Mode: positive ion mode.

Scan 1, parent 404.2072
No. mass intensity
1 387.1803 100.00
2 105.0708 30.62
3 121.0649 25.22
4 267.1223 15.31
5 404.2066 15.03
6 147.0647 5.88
Ion C22H30NO6+, likely [M+NH4]+ of C22H26O6; structure open. RT = 0.5 min.
Assigned peaks: 105.0708: C8H9+; 121.0649: C8H9O+; 147.0647: C6H11O4+; 267.1223: C14H19O5+; 387.1803: C22H27O6+ loss of NH3; 404.2066: C22H30NO6+ precursor
Ranked candidates for C22H26O6 [M+NH4]+: Cc1ccc(C2OC3COC(c4ccc(C)cc4)OC3C(C(O)CO)O2)cc1 0.47; Cc1cccc(C2OC3COC(c4cccc(C)c4)OC3C(C(O)CO)O2)c1 0.06; Cc1ccccc1C1OC2COC(c3ccccc3C)OC2C(C(O)CO)O1 0.05; Cc1ccc(C2OCC(C3OC(c4ccc(C)cc4)OC3C(O)CO)O2)cc1 0.04; other 0.38

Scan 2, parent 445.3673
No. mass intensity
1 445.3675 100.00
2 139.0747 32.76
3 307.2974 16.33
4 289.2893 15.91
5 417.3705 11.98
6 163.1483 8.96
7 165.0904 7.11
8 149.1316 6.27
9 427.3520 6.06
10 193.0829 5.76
Ion formula C29H49O3+; adduct and structure open. RT = 5.9 min.
Assigned peaks: 139.0747: C8H11O2+; 149.1316: C11H17+; 163.1483: C12H19+; 165.0904: C10H13O2+; 289.2893: C21H37+; 307.2974: C21H39O+; 417.3705: C28H49O2+ loss of CO; 445.3675: C29H49O3+ precursor

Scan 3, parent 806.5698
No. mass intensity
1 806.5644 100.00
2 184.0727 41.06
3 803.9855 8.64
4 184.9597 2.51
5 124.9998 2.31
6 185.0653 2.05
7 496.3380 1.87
Lipid: PC 38:6 (C46H80NO8P, [M+H]+). RT = 6.3 min.
Assigned peaks: 124.9998: C2H6O4P+; 184.0727: C5H15NO4P+; 496.3380: C24H51NO7P+; 806.5644: C46H81NO8P+ precursor

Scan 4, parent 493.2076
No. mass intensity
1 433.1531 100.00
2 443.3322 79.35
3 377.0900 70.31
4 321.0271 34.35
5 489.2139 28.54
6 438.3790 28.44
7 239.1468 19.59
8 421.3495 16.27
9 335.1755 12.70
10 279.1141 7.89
Not annotated. RT = 2.1 min

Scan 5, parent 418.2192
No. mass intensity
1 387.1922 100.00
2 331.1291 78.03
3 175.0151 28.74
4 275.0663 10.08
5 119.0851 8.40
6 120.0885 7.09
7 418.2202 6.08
Unknown. RT = 0.7 min

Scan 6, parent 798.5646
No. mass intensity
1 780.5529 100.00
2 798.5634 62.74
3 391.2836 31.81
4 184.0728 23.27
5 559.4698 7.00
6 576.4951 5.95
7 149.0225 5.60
Ion C44H81NO9P+, likely [M+H]+ of C44H80NO9P; structure open. Likely class: Glycerophospholipids. RT = 4.0 min.
Assigned peaks: 149.0225: C8H5O3+; 184.0728: C5H15NO4P+; 391.2836: C24H39O4+; 559.4698: C36H63O4+; 780.5529: C44H79NO8P+ loss of H2O; 798.5634: C44H81NO9P+ precursor

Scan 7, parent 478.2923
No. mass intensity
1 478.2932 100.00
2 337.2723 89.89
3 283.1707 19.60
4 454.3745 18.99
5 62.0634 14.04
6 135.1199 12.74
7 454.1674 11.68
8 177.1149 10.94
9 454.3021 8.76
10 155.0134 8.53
[M+H]+ of LPE 18:2, C23H44NO7P (rule-based lipid annotation). Double-bond position and branching are not determined. RT = 1.3 min.
Assigned peaks: 177.1149: C11H15NO+•; 337.2723: C21H37O3+; 478.2932: C23H45NO7P+ precursor

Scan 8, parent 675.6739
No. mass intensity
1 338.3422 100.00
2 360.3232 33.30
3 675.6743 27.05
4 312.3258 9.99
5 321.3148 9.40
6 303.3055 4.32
Ion formula C44H87N2O2+; adduct and structure open. RT = 4.5 min.
Assigned peaks: 303.3055: C22H39+; 312.3258: C20H42NO+; 321.3148: C22H41O+; 338.3422: C22H44NO+; 360.3232: C24H42NO+; 675.6743: C44H87N2O2+ precursor

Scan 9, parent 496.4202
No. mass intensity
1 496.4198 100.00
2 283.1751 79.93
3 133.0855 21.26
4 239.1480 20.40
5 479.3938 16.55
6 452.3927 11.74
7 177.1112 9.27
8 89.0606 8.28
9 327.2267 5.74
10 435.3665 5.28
Ion C26H58NO7+, likely [M+NH4]+ of C26H54O7; structure open. RT = 2.5 min.
Assigned peaks: 239.1480: C10H23O6+; 283.1751: C12H27O7+; 435.3665: C24H51O6+ loss of C2H7NO; 479.3938: C26H55O7+ loss of NH3; 496.4198: C26H58NO7+ precursor
Ranked candidates for C26H54O7 [M+NH4]+: 3,6,9,12,15,18-Hexaoxadotriacontan-1-ol, CCCCCCCCCCCCCCOCCOCCOCCOCCOCCOCCO 0.30; CCCCCCCCCCCCC(C)OCCOCCOCCOCCOCCOCCO (in silico) 0.07; other 0.63

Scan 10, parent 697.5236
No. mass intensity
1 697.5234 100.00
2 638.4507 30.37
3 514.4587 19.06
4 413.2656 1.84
[M+Na]+ of SM 32:1;O2, C37H75N2O6P. RT = 5.2 min.
Assigned peaks: 638.4507: C34H66NNaO6P+ loss of C3H9N; 697.5234: C37H75N2NaO6P+ precursor

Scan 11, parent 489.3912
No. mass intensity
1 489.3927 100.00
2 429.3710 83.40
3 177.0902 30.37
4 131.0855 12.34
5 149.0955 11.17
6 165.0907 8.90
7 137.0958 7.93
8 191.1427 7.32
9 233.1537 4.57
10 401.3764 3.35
Ion formula C31H53O4+; adduct and structure open. RT = 5.7 min.
Assigned peaks: 131.0855: C10H11+; 137.0958: C9H13O+; 149.0955: C10H13O+; 165.0907: C10H13O2+; 177.0902: C11H13O2+; 191.1427: C13H19O+; 233.1537: C15H21O2+; 401.3764: C28H49O+ loss of C3H4O3; 429.3710: C29H49O2+ loss of C2H4O2; 489.3927: C31H53O4+ precursor

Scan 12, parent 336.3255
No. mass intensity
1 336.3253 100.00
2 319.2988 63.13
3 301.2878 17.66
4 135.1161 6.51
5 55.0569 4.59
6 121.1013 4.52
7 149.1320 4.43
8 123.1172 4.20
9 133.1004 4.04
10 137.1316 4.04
Best ion formula, uncertain: C22H42NO+. RT = 3.9 min.
Assigned peaks: 121.1013: C9H13+; 123.1172: C9H15+; 133.1004: C10H13+; 135.1161: C10H15+; 137.1316: C10H17+; 149.1320: C11H17+; 301.2878: C22H37+ loss of H2O + NH3; 319.2988: C22H39O+ loss of NH3; 336.3253: C22H42NO+ precursor

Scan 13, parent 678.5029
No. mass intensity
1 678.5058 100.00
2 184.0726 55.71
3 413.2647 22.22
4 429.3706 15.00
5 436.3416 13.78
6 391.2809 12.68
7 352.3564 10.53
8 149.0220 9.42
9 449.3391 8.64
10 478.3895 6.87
PC 28:0, C36H72NO8P, [M+H]+; phosphatidylcholine by its class-specific fragments. RT = 5.4 min.
Assigned peaks: 184.0726: C5H15NO4P+; 352.3564: C23H46NO+; 413.2647: C19H42O7P+; 449.3391: C24H50O5P+; 678.5058: C36H73NO8P+ precursor

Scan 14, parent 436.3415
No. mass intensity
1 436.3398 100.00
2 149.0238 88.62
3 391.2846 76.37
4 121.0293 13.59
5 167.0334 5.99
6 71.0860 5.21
Ion C26H46NO4+, likely [M+NH4]+ of C26H42O4; structure open. RT = 5.9 min.
Assigned peaks: 71.0860: C5H11+; 121.0293: C7H5O2+; 149.0238: C8H5O3+; 167.0334: C8H7O4+; 391.2846: C24H39O4+ loss of C2H7N; 436.3398: C26H46NO4+ precursor

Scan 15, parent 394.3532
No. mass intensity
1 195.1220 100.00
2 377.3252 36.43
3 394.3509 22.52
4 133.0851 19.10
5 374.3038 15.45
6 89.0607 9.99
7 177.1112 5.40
Ion C21H48NO5+, likely [M+NH4]+ of C21H44O5; structure open. Likely class: Organooxygen compounds. RT = 2.2 min.
Assigned peaks: 195.1220: C8H19O5+; 377.3252: C21H45O5+ loss of NH3; 394.3509: C21H48NO5+ precursor
Ranked candidates for C21H44O5 [M+NH4]+: 2-[2-[2-(2-tridecoxyethoxy)ethoxy]ethoxy]ethanol, CCCCCCCCCCCCCOCCOCCOCCOCCO 0.26; 2-[2-[2-[2-(11-methyldodecoxy)ethoxy]ethoxy]ethoxy]ethanol, CC(C)CCCCCCCCCCOCCOCCOCCOCCO 0.03; other 0.71

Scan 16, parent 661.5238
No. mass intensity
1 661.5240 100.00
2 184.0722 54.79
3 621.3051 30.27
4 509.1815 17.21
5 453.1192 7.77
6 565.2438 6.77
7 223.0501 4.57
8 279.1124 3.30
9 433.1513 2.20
Level 3: SM 31:1;O2 | C36H73N2O6P | [M+H]+. Sum composition; the individual chains are not resolved. RT = 4.9 min.
Assigned peaks: 184.0722: C5H15NO4P+; 661.5240: C36H74N2O6P+ precursor

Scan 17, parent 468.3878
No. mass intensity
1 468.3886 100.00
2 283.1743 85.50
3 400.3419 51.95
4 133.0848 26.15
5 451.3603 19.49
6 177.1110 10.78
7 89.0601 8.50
Ion formula C24H54NO7+; adduct and structure open. RT = 1.7 min.
Assigned peaks: 283.1743: C12H27O7+; 400.3419: C23H46NO4+ loss of CH8O3; 451.3603: C24H51O7+ loss of NH3; 468.3886: C24H54NO7+ precursor

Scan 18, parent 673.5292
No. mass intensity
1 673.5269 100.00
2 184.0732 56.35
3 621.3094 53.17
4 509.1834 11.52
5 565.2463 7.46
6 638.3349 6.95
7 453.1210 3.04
Level 3: SM 32:2;O2 | C37H73N2O6P | [M+H]+. Only the total of carbons and double bonds is known. RT = 4.6 min.
Assigned peaks: 184.0732: C5H15NO4P+; 673.5269: C37H74N2O6P+ precursor

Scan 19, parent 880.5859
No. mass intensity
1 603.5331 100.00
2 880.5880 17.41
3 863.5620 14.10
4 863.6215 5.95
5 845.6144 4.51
Fragments are those of a phosphatidylinositol. Mass fits PI 36:2, C45H83O13P, as [M+NH4]+. RT = 5.9 min.
Assigned peaks: 603.5331: C39H71O4+; 863.5620: C45H84O13P+ loss of NH3; 880.5880: C45H87NO13P+ precursor

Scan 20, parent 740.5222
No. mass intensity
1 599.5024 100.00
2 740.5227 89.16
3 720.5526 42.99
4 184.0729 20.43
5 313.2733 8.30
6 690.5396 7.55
Ion formula C41H75NO8P+; adduct and structure open. Likely class: Glycerophospholipids. RT = 6.4 min.
Assigned peaks: 184.0729: C5H15NO4P+; 313.2733: C19H37O3+; 599.5024: C39H67O4+; 740.5227: C41H75NO8P+ precursor

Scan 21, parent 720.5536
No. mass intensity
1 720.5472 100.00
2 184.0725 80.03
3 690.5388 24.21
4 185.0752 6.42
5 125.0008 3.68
Lipid: PC 31:0 (C39H78NO8P, [M+H]+). RT = 6.4 min.
Assigned peaks: 184.0725: C5H15NO4P+; 690.5388: C38H77NO7P+ loss of CH2O; 720.5472: C39H79NO8P+ precursor

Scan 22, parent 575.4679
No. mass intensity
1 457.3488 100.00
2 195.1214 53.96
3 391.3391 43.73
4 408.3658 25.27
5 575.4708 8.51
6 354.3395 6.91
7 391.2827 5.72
Unassigned. RT = 2.6 min

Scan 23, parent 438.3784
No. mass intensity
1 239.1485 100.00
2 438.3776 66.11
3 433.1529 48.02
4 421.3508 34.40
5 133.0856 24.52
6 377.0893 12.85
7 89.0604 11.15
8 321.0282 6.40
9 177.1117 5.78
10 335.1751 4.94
Ion C23H52NO6+, likely [M+NH4]+ of C23H48O6; structure open. Likely class: Organooxygen compounds. RT = 2.1 min.
Assigned peaks: 239.1485: C10H23O6+; 421.3508: C23H49O6+ loss of NH3; 438.3776: C23H52NO6+ precursor
Ranked candidates for C23H48O6 [M+NH4]+: 2-[2-[2-[2-(2-tridecoxyethoxy)ethoxy]ethoxy]ethoxy]ethanol, CCCCCCCCCCCCCOCCOCCOCCOCCOCCO 0.16; CCCCCCCCCCCC(C)OCCOCCOCCOCCOCCO (in silico) 0.06; other 0.78

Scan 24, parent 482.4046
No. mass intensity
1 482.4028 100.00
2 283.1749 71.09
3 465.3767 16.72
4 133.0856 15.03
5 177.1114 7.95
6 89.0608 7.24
Ion C25H56NO7+, likely [M+NH4]+ of C25H52O7; structure open. Likely class: Organooxygen compounds. RT = 2.1 min.
Assigned peaks: 283.1749: C12H27O7+; 465.3767: C25H53O7+ loss of NH3; 482.4028: C25H56NO7+ precursor
Ranked candidates for C25H52O7 [M+NH4]+: CCCCCCCCCCCCCOCCOCCOCCOCCOCCOCCO 0.22; CCCCCCCCCCCC(C)OCCOCCOCCOCCOCCOCCO (in silico) 0.10; other 0.68

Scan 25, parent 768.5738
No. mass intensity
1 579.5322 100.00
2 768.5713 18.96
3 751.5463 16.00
Lipid: PG 34:0 (C40H79O10P, [M+NH4]+). RT = 6.3 min.
Assigned peaks: 579.5322: C37H71O4+; 751.5463: C40H80O10P+ loss of NH3; 768.5713: C40H83NO10P+ precursor

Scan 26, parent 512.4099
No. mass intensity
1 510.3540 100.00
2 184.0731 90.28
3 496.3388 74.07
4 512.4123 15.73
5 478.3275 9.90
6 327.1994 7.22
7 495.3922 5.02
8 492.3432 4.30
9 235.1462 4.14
No annotation. RT = 1.8 min

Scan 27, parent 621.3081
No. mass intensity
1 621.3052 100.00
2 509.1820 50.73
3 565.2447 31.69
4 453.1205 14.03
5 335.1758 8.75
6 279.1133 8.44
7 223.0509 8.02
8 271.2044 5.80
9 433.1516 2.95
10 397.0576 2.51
Ion C33H51O7P2+, likely [M+H]+ of C33H50O7P2; structure open. RT = 4.8 min.
Assigned peaks: 223.0509: C11H12O3P+; 271.2044: C19H27O+; 397.0576: C17H19O7P2+; 433.1516: C19H31O7P2+; 453.1205: C21H27O7P2+; 509.1820: C25H35O7P2+; 565.2447: C29H43O7P2+ loss of C4H8; 621.3052: C33H51O7P2+ precursor
Ranked candidates for C33H50O7P2 [M+H]+: CC(C)(C)c1ccc(OP2OCC3(CO2)COP(=O)(Oc2ccc(C(C)(C)C)cc2C(C)(C)C)OC3)c(C(C)(C)C)c1 0.30; CC(C)(C)c1ccc(OP2(=O)OCC3(CO2)COP(=O)(c2ccc(C(C)(C)C)cc2C(C)(C)C)OC3)c(C(C)(C)C)c1 (in silico) 0.04; other 0.66

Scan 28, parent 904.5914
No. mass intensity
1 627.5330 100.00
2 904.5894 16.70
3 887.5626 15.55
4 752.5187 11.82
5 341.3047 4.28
phosphatidylinositol; PI 38:4; C47H83O13P; [M+NH4]+. RT = 5.8 min.
Assigned peaks: 341.3047: C21H41O3+; 627.5330: C41H71O4+; 887.5626: C47H84O13P+ loss of NH3; 904.5894: C47H87NO13P+ precursor

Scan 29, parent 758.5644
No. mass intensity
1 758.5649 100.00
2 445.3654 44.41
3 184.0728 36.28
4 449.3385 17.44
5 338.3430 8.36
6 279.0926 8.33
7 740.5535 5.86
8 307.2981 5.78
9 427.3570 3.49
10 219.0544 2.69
Lipid: PC 34:2 (C42H80NO8P, [M+H]+). RT = 5.1 min.
Assigned peaks: 184.0728: C5H15NO4P+; 307.2981: C21H39O+; 338.3430: C22H44NO+; 445.3654: C29H49O3+; 449.3385: C24H50O5P+; 740.5535: C42H79NO7P+ loss of H2O; 758.5649: C42H81NO8P+ precursor

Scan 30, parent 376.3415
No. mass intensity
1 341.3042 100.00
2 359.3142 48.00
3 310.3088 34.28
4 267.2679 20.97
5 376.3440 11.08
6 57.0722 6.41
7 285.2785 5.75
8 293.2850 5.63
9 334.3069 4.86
Ion formula C21H46NO4+; adduct and structure open. Likely class: Glycerolipids. RT = 3.6 min.
Assigned peaks: 267.2679: C18H35O+; 285.2785: C18H37O2+ loss of C3H9NO2; 293.2850: C20H37O+ loss of CH9NO3; 310.3088: C20H40NO+ loss of CH6O3; 341.3042: C21H41O3+ loss of H2O + NH3; 359.3142: C21H43O4+ loss of NH3; 376.3440: C21H46NO4+ precursor

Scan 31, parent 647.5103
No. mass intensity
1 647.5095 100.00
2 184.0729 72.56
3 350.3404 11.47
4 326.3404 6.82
Fragments are those of a sphingomyelin. Mass fits SM 30:1;O2, C35H71N2O6P, as [M+H]+. RT = 4.4 min.
Assigned peaks: 184.0729: C5H15NO4P+; 326.3404: C21H44NO+; 350.3404: C23H44NO+; 647.5095: C35H72N2O6P+ precursor

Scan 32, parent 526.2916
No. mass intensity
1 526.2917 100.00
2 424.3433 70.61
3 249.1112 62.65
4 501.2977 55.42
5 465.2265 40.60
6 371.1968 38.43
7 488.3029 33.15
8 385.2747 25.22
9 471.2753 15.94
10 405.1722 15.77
Fragments are those of a lysophosphatidylethanolamine. Mass fits LPE 22:6, C27H44NO7P, as [M+H]+. Double-bond position and branching are not determined. RT = 1.3 min.
Assigned peaks: 249.1112: C14H17O4+; 371.1968: C19H32O5P+; 385.2747: C25H37O3+; 465.2265: C24H36NO6P+•; 471.2753: C24H42NO6P+•; 526.2917: C27H45NO7P+ precursor

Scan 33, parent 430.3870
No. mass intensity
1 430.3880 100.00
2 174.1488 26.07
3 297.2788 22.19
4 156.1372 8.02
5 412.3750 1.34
Ion C25H52NO4+, likely [M+H]+ of C25H51NO4; structure open. Likely class: Fatty Acyls. RT = 4.2 min.
Assigned peaks: 156.1372: C9H18NO+; 174.1488: C9H20NO2+; 297.2788: C19H37O2+; 430.3880: C25H52NO4+ precursor
Ranked candidates for C25H51NO4 [M+H]+: CCCCCCCCCCCCCCCC(=O)OC(C)CN(CC(C)O)CC(C)O (in silico) 0.17; other 0.83

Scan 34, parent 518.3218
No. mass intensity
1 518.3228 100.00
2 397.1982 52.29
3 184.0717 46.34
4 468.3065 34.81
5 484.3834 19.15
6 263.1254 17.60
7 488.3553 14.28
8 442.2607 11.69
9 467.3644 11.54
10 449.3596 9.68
[M+H]+ of LPC 18:3, C26H48NO7P (rule-based lipid annotation). RT = 1.1 min.
Assigned peaks: 184.0717: C9H12O4+•; 468.3065: C22H47NO7P+ loss of C4H2; 518.3228: C26H49NO7P+ precursor

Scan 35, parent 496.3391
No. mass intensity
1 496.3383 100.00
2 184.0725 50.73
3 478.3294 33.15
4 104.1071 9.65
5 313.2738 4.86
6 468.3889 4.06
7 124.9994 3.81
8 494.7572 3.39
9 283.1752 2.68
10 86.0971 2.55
[M+H]+ of LPC 16:0, C24H50NO7P (rule-based lipid annotation). Branching and the place of the chain on the backbone are not determined. RT = 1.7 min.
Assigned peaks: 86.0971: C5H12N+; 104.1071: C5H14NO+; 124.9994: C2H6O4P+; 184.0725: C5H15NO4P+; 313.2738: C19H37O3+; 478.3294: C24H49NO6P+ loss of H2O; 496.3383: C24H51NO7P+ precursor

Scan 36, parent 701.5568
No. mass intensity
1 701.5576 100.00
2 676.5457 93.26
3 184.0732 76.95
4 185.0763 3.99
Lipid: SM 34:2;O2 (C39H77N2O6P, [M+H]+). Only the total of carbons and double bonds is known. RT = 5.3 min.
Assigned peaks: 184.0732: C5H15NO4P+; 701.5576: C39H78N2O6P+ precursor

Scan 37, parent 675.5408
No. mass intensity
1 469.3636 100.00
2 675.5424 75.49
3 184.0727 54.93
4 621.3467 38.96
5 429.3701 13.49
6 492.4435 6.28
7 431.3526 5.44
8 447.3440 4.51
SM 32:1;O2, C37H75N2O6P, [M+H]+; sphingomyelin by its class-specific fragments. RT = 5.5 min.
Assigned peaks: 184.0727: C5H15NO4P+; 675.5424: C37H76N2O6P+ precursor

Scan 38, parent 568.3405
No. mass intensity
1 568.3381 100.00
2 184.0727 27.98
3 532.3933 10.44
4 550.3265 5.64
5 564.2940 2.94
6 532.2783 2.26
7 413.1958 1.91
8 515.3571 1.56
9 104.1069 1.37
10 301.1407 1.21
lysophosphatidylcholine; LPC 22:6; C30H50NO7P; [M+H]+. RT = 1.2 min.
Assigned peaks: 104.1069: C5H14NO+; 184.0727: C5H15NO4P+; 301.1407: C11H26O7P+; 550.3265: C30H49NO6P+ loss of H2O; 568.3381: C30H51NO7P+ precursor

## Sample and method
Organism or sample type: Homo sapiens
Run details: material: plasma
Study: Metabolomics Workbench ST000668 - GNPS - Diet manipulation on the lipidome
